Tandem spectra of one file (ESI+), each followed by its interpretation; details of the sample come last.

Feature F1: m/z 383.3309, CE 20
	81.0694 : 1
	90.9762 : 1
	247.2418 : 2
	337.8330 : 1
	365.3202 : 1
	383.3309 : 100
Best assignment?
Ion formula C27H43O+; adduct and structure open. Confidence 1.00.
Peak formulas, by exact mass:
383.3309: precursor
365.3202: C27H41+
247.2418: C18H31+
81.0694: C6H9+
Ranked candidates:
7-Oxocholesterol, CC(C)CCCC(C)C1CCC2C3C(=O)C=C4CC(O)CCC4(C)C3CCC12C as [M+H-H2O]+, p=26%
CC(C)CCCC(C)C1CCC2C3=CC=C4CC(O)CCC4(C)C3=CCC21C as [M+H]+, p=11%
cholesta-5,7-dien-3beta,25-diol, CC(CCCC(C)(C)O)C1CCC2C3=CC=C4CC(O)CCC4(C)C3CCC21C as [M+H-H2O]+, p=9%
other, p=54%

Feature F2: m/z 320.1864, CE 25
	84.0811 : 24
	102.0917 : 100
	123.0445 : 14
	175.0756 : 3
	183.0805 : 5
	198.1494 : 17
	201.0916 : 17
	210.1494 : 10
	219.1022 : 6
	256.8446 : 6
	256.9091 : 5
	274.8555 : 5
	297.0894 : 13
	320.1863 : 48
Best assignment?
Ion formula probably C18H26NO4+. Confidence 0.81.
Peak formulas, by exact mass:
320.1863: precursor
219.1022: C13H15O3+
210.1494: C12H20NO2+
201.0916: C13H13O2+
198.1494: C11H20NO2+
123.0445: C7H7O2+
102.0917: C5H12NO+
84.0811: C5H10N+

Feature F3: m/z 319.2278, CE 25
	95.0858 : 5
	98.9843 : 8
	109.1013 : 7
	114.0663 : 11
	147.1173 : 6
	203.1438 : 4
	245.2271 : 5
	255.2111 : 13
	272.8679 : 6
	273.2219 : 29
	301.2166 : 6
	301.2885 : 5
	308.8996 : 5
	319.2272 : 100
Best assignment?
Ion formula C20H31O3+; adduct and structure open. Confidence 0.90.
Peak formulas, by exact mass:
319.2272: precursor
301.2166: C20H29O2+
273.2219: C19H29O+
255.2111: C19H27+
245.2271: C18H29+
203.1438: C14H19O+
147.1173: C11H15+
109.1013: C8H13+
95.0858: C7H11+

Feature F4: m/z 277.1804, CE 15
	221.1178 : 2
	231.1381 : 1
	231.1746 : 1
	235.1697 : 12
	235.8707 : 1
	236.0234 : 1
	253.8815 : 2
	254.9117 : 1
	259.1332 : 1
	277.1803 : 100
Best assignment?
Ion formula C17H25O3+; adduct and structure open. Confidence 0.97.
Peak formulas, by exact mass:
277.1803: precursor
235.1697: C15H23O2+
231.1746: C16H23O+
231.1381: C15H19O2+
221.1178: C13H17O3+

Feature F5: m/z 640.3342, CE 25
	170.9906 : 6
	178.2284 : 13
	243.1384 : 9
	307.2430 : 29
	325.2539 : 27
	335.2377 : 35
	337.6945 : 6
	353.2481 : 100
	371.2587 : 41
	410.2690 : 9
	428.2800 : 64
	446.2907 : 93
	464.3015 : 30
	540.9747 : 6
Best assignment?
Ion C32H50NO12+, likely [M+H]+ of C32H49NO12; structure open. Confidence 0.92.
Peak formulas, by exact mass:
464.3015: C26H42NO6+
446.2907: C26H40NO5+
428.2800: C26H38NO4+
410.2690: C26H36NO3+
371.2587: C24H35O3+
353.2481: C24H33O2+
335.2377: C24H31O+
325.2539: C23H33O+
307.2430: C23H31+
243.1384: C16H19O2+
Ranked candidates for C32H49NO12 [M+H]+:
CC(CCC(=O)NCC(=O)O)C1CCC2C3C(O)CC4CC(OC5OC(C(=O)O)C(O)C(O)C5O)CCC4(C)C3CC(=O)C12C (in silico), p=20%
other, p=80%

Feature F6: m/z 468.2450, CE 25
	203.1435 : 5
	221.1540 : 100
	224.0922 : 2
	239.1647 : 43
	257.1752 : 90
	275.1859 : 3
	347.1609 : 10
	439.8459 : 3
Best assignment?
Ion C20H38NO11+, likely [M+NH4]+ of C20H34O11; structure open. Likely class: Fatty Acyls. Confidence 0.95.
Peak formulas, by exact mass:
257.1752: C14H25O4+
239.1647: C14H23O3+
221.1540: C14H21O2+
203.1435: C14H19O+

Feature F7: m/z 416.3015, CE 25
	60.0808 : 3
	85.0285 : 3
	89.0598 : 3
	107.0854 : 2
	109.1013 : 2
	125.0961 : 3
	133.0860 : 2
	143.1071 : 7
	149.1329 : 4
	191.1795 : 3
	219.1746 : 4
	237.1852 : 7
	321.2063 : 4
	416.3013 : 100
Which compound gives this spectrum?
acylcarnitine; CAR 15:1;O2; C22H41NO6; [M+H]+.
Peak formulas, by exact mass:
416.3013: precursor
321.2063: C19H29O4+
237.1852: C15H25O2+
219.1746: C15H23O+
191.1795: C14H23+
149.1329: C11H17+
143.1071: C8H15O2+
125.0961: C8H13O+
109.1013: C8H13+
107.0854: C8H11+
85.0285: C4H5O2+
60.0808: C3H10N+

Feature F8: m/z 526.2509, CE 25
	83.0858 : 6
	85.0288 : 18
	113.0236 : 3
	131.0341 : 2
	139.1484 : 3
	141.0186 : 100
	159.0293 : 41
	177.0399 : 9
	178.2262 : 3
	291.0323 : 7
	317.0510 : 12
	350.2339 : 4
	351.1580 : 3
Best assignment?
Ion C22H40NO13+, likely [M+NH4]+ of C22H36O13; structure open. Confidence 0.94.
Peak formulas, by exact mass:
177.0399: C6H9O6+
159.0293: C6H7O5+
141.0186: C6H5O4+
85.0288: C4H5O2+
83.0858: C6H11+

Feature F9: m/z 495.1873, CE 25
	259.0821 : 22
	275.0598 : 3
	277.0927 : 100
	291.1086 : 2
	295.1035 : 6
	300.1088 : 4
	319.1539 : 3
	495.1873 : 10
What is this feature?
Best formula C23H28F2N4O4S as [M+H]+; not identified further.

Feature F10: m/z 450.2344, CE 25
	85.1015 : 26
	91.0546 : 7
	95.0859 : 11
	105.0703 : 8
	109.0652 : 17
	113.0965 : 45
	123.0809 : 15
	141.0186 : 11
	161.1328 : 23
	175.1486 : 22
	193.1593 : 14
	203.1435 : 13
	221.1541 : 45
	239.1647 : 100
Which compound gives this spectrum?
Ion C20H36NO10+, likely [M+NH4]+ of C20H32O10; structure open. Confidence 0.91.
Peak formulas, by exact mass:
239.1647: C14H23O3+
221.1541: C14H21O2+
203.1435: C14H19O+
193.1593: C13H21O+
175.1486: C13H19+
161.1328: C12H17+
141.0186: C6H5O4+
123.0809: C8H11O+
113.0965: C7H13O+
109.0652: C7H9O+
105.0703: C8H9+
95.0859: C7H11+
91.0546: C7H7+
85.1015: C6H13+

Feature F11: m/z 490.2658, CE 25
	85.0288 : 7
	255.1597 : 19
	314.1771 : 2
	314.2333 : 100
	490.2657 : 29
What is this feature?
Ion formula probably C23H40NO10+. Confidence 0.76.
Peak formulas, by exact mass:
490.2657: precursor
314.2333: C17H32NO4+
255.1597: C14H23O4+
85.0288: C4H5O2+

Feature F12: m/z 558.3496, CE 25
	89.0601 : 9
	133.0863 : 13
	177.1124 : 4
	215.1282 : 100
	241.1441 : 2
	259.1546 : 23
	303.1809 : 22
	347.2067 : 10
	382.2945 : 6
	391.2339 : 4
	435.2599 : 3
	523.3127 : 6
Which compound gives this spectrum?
Ion C25H52NO12+, likely [M+NH4]+ of C25H48O12; structure open. Confidence 0.98.
Peak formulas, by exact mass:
523.3127: C25H47O11+
303.1809: C15H27O6+
259.1546: C13H23O5+
215.1282: C11H19O4+
133.0863: C6H13O3+
89.0601: C4H9O2+
Ranked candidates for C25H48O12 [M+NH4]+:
O=C(O)CCCCCCCC(=O)OCCOCCOCCOCCOCCOCCOCCOCCO (in silico), p=13%
O=C(CCCCCCCC(=O)OCCOCCOCCOCCO)OCCOCCOCCOCCO (in silico), p=9%
other, p=78%

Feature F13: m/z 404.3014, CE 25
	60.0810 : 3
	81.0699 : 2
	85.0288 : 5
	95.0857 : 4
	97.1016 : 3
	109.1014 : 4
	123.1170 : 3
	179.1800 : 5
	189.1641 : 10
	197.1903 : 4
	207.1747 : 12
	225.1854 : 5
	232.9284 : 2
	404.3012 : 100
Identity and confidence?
[M+H]+ of CAR 14:0;O2, C21H41NO6 (rule-based lipid annotation).
Peak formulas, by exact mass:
404.3012: precursor
225.1854: C14H25O2+
207.1747: C14H23O+
197.1903: C13H25O+
189.1641: C14H21+
179.1800: C13H23+
123.1170: C9H15+
109.1014: C8H13+
97.1016: C7H13+
95.0857: C7H11+
85.0288: C4H5O2+
81.0699: C6H9+
60.0810: C3H10N+

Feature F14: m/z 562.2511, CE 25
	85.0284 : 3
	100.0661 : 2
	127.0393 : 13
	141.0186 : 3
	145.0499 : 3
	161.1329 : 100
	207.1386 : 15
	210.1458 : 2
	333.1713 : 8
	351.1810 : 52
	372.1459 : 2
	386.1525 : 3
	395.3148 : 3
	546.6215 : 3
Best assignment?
Ion C25H40NO13+, likely [M+NH4]+ of C25H36O13; structure open. Confidence 0.96.
Peak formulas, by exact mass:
351.1810: C19H27O6+
207.1386: C13H19O2+
161.1329: C12H17+
127.0393: C6H7O3+

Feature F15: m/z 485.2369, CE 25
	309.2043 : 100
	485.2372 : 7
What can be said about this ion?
Ion C22H38NaO10+, likely [M+Na]+ of C22H38O10; structure open. Confidence 0.97.
Peak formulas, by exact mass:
485.2372: precursor
309.2043: C16H30NaO4+

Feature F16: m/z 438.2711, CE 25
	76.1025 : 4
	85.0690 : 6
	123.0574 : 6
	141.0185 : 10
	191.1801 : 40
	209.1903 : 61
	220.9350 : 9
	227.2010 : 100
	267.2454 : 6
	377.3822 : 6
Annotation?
Ion C20H40NO9+, likely [M+NH4]+ of C20H36O9; structure open. Confidence 0.96.
Peak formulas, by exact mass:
227.2010: C14H27O2+
209.1903: C14H25O+
191.1801: C14H23+
141.0185: C6H5O4+

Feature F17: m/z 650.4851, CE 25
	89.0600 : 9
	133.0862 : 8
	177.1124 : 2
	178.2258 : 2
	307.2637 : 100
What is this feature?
Ion C34H68NO10+, likely [M+NH4]+ of C34H64O10; structure open. Confidence 0.92.
Peak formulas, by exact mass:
307.2637: C20H35O2+
Ranked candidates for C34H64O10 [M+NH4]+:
CCCCCC=CCC=CCCCCCCCC(=O)OCCOCCOCCOCCOCCOCCOCCOCCO (in silico), p=19%
other, p=81%

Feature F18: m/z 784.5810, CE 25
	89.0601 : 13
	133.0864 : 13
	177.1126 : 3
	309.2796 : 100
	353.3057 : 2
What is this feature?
Ion C40H82NO13+, likely [M+NH4]+ of C40H78O13; structure open. Confidence 0.97.
Peak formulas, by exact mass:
309.2796: C20H37O2+
133.0864: C6H13O3+
89.0601: C4H9O2+
Ranked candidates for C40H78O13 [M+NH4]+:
CCCCCCCCC=CCCCCCCCC(=O)OCCOCCOCCOCCOCCOCCOCCOCCOCCOCCOCCO (in silico), p=20%
other, p=80%

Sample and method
Study organism: Homo sapiens
Study: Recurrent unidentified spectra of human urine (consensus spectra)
